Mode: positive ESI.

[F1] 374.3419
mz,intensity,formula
83.086,8,C6H11+
85.101,60,C6H13+
114.128,112,C7H16N+
126.128,20,C8H16N+
135.080,32,C9H11O+
166.123,24,C10H16NO+
177.127,10,C12H17O+
248.201,18,C16H26NO+
261.221,21,C18H29O+
292.264,17,C19H34NO+
356.331,11,C25H42N+
374.341,999,precursor
What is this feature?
Ion C25H44NO+, likely [M+H]+ of C25H43NO; structure open. Confidence 0.94. Retention 586 s.

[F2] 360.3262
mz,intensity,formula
83.086,32,C6H11+
85.101,36,C6H13+
100.112,28,C6H14N+
114.092,62,C6H12NO+
114.128,499,C7H16N+
135.081,55,C9H11O+
149.096,41,C10H13O+
163.112,113,C11H15O+
177.127,59,C12H17O+
191.143,36,C13H19O+
247.206,324,C17H27O+
261.222,36,C18H29O+
342.316,45,C24H40N+
360.326,999,precursor
Which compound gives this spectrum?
Ion C24H42NO+, likely [M+H]+ of C24H41NO; structure open. Confidence 0.73. Retention 587 s.

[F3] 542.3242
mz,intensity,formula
86.097,211,C5H12N+
104.107,810,C5H14NO+
125.000,89,C2H6O4P+
184.073,999,C5H15NO4P+
524.314,58,C28H47NO6P+
542.324,108,precursor
What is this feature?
LPC 20:5, C28H48NO7P, [M+H]+; lysophosphatidylcholine by its class-specific fragments. Double-bond position and branching are not determined. Retention 591 s.

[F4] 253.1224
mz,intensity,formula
105.034,50,C7H5O+
175.075,852,C11H11O2+
207.081,102,C15H11O+
220.088,45,
235.112,999,C17H15O+
253.122,686,precursor
Which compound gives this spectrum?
Ion C17H17O2+, likely [M+H]+ of C17H16O2; structure open. Confidence 0.99. Retention 592 s.

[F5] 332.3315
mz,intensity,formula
91.054,331,C7H7+
223.064,16,
240.269,206,C16H34N+
332.331,999,precursor
What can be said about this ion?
Benzyl-dimethyl-tetradecylammonium, CCCCCCCCCCCCCC[N+](C)(C)Cc1ccccc1 or a close isomer (C23H42N, [M]+). Confidence 0.97. Retention 609 s.
Chance of each structure for C23H42N [M]+: Benzyl-dimethyl-tetradecylammonium, CCCCCCCCCCCCCC[N+](C)(C)Cc1ccccc1: 97% | not listed: 3%

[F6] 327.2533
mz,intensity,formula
81.070,413,C6H9+
85.101,797,C6H13+
93.070,360,C7H9+
95.086,678,C7H11+
113.096,849,C7H13O+
121.101,834,C9H13+
139.112,665,C9H15O+
147.117,279,C11H15+
149.096,349,C10H13O+
155.107,278,C9H15O2+
165.128,314,C11H17O+
183.138,371,C11H19O2+
277.216,999,C18H29O2+
309.243,441,C19H33O3+
Annotation?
Ion C19H35O4+, likely [M+H]+ of C19H34O4; structure open. Class: Fatty Acyls. Confidence 0.95. Retention 609 s.

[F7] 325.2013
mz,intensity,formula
111.044,53,C6H7O2+
153.055,82,C8H9O3+
181.050,49,C9H9O4+
191.107,54,C12H15O2+
209.117,999,C12H17O3+
237.112,910,C13H17O4+
269.139,179,C14H21O5+
293.175,76,C17H25O4+
325.202,37,precursor
Annotation?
Best ion formula, uncertain: C18H29O5+. Confidence 0.84. Retention 611 s.

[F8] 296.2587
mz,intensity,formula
81.070,687,C6H9+
93.070,227,C7H9+
95.086,717,C7H11+
107.086,209,C8H11+
109.101,647,C8H13+
119.086,201,C9H11+
121.101,298,C9H13+
123.117,293,C9H15+
127.112,677,C8H15O+
135.117,435,C10H15+
169.122,354,C10H17O2+
243.211,221,C18H27+
261.222,398,C18H29O+
279.232,999,C18H31O2+
Which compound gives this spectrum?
Composition C18H34NO2+; not identified further. Confidence 1.00. Retention 617 s.

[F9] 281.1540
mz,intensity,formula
95.086,44,C7H11+
109.101,42,C8H13+
119.086,32,
121.101,32,
135.117,39,
175.075,999,C11H11O2+
231.211,79,
235.112,59,C17H15O+
248.120,41,
263.143,933,C19H19O+
281.154,503,precursor
Which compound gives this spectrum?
Ion C19H21O2+, likely [M+H]+ of C19H20O2; structure open. Confidence 0.82. Retention 622 s.

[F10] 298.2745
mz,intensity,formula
81.070,700,C6H9+
83.086,844,C6H11+
85.065,366,C5H9O+
95.086,823,C7H11+
97.101,999,C7H13+
109.101,627,C8H13+
111.117,507,C8H15+
121.101,257,C9H13+
123.117,375,C9H15+
135.117,231,C10H15+
149.133,251,C11H17+
245.227,341,C18H29+
263.237,537,C18H31O+
281.248,277,C18H33O2+
What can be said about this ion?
Composition C18H36NO2+; not identified further. Confidence 1.00. Retention 624 s.

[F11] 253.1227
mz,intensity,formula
81.070,33,C6H9+
95.086,56,C7H11+
107.086,29,C8H11+
109.101,36,
119.086,39,C9H11+
123.117,29,
133.102,35,C10H13+
147.117,33,
194.073,230,C14H10O+•
221.096,416,C16H13O+
222.104,88,C16H14O+•
223.112,173,C16H15O+
235.133,363,
253.122,999,precursor
Which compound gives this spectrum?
Composition C17H17O2+; not identified further. Confidence 0.99. Retention 625 s.

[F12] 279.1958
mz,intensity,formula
131.086,34,
145.101,201,C11H13+
159.117,190,C12H15+
191.106,130,C12H15O2+
201.164,223,C15H21+
205.122,83,C13H17O2+
219.175,55,C15H23O+
247.170,999,C16H23O2+
What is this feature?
Composition C17H27O3+; not identified further. Confidence 1.00. Retention 625 s.

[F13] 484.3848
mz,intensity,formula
83.086,53,C6H11+
85.101,234,C6H13+
87.044,68,C4H7O2+
89.060,999,C4H9O2+
95.086,53,C7H11+
117.091,56,C6H13O2+
133.086,565,C6H13O3+
177.112,158,C8H17O4+
177.128,62,C12H17O+
207.102,129,C12H15O3+
229.217,71,C14H29O2+
263.165,63,C16H23O3+
327.202,117,C14H31O8+
467.358,154,C24H51O8+
Which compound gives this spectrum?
Ion C24H54NO8+, likely [M+NH4]+ of C24H50O8; structure open. Confidence 0.98. Retention 626 s.
Chance of each structure for C24H50O8 [M+NH4]+: CCCCCCCCCCOCCOCCOCCOCCOCCOCCOCCO: 50% | not listed: 50%

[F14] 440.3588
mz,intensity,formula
81.070,49,C6H9+
83.086,61,C6H11+
85.101,215,C6H13+
89.060,999,C4H9O2+
95.086,70,C7H11+
107.086,48,C8H11+
109.101,62,C8H13+
119.086,48,C9H11+
133.086,523,C6H13O3+
177.112,130,C8H17O4+
229.216,82,C14H29O2+
283.176,170,C12H27O7+
422.383,55,
423.332,188,C22H47O7+
Best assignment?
Ion C22H50NO7+, likely [M+NH4]+ of C22H46O7; structure open. Confidence 0.98. Retention 627 s.
Chance of each structure for C22H46O7 [M+NH4]+: CCCCCCCCCCOCCOCCOCCOCCOCCOCCO: 44% | CC(C)CCCCCCCOCCOCCOCCOCCOCCOCCO: 5% | not listed: 51%

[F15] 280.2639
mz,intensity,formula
81.070,892,C6H9+
83.086,460,C6H11+
93.070,261,C7H9+
95.086,999,C7H11+
97.101,333,C7H13+
109.101,670,C8H13+
119.086,260,C9H11+
121.101,294,C9H13+
123.117,333,C9H15+
133.101,373,C10H13+
147.117,304,C11H15+
245.227,702,C18H29+
263.237,641,C18H31O+
280.264,478,precursor
Best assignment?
Composition C18H34NO+; not identified further. Confidence 0.99. Retention 628 s.

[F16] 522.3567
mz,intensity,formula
86.097,187,C5H12N+
104.107,707,C5H14NO+
125.000,69,C2H6O4P+
184.074,999,C5H15NO4P+
504.346,94,C26H51NO6P+
522.358,153,precursor
Best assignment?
lysophosphatidylcholine; LPC 18:1; C26H52NO7P; [M+H]+. Retention 628 s.

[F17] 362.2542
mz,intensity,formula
83.049,162,C5H7O+
97.065,127,C6H9O+
101.060,209,C5H9O2+
111.044,999,C6H7O2+
115.075,439,C6H11O2+
129.055,483,C6H9O3+
135.117,212,C10H15+
143.070,562,C7H11O3+
147.065,143,C6H11O4+
153.128,410,C10H17O+
161.081,504,C7H13O4+
185.154,275,C11H21O2+
281.175,144,C16H25O4+
331.212,171,C17H31O6+
Identity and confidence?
Composition C18H36NO6+; not identified further. Class: Fatty Acyls. Confidence 1.00. Retention 629 s.

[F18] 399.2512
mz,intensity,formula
83.086,243,C6H11+
98.984,161,H4O4P+
101.096,231,C6H13O+ (*CCOCCCC)
125.000,54,C2H6O4P+
143.011,158,C2H8O5P+
199.073,999,C6H16O5P+
299.162,345,C12H28O6P+ (*OP(=O)(OCCOCCCC)OCCOCCCC)
399.256,63,
What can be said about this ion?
Neutral formula C18H39O7P ([M+H]+); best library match Tri(butoxyethyl)phosphate, SMILES CCCCOCCOP(=O)(OCCOCCCC)OCCOCCCC. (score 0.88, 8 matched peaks). Retention 630 s.

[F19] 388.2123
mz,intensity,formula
81.070,237,C6H9+
83.086,117,C6H11+
95.086,247,C7H11+
101.060,336,C5H9O2+
105.034,308,C7H5O+
107.086,158,C8H11+
109.101,179,C8H13+
119.086,121,C9H11+
121.101,138,C9H13+
123.117,114,C9H15+
135.117,102,C10H15+
163.076,999,C10H11O2+
285.169,256,C15H25O5+
289.180,127,C18H25O3+
Which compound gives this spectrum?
Composition C22H30NO5+; not identified further. Confidence 0.99. Retention 631 s.

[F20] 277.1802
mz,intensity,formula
179.107,108,C11H15O2+
217.159,41,C15H21O+
235.170,935,C15H23O2+
245.154,97,C16H21O2+
277.180,999,precursor
Annotation?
Composition C17H25O3+; not identified further. Confidence 0.99. Retention 631 s.

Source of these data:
Source given for the study: environmental samples
Mass spectrometer: Q Exactive
Study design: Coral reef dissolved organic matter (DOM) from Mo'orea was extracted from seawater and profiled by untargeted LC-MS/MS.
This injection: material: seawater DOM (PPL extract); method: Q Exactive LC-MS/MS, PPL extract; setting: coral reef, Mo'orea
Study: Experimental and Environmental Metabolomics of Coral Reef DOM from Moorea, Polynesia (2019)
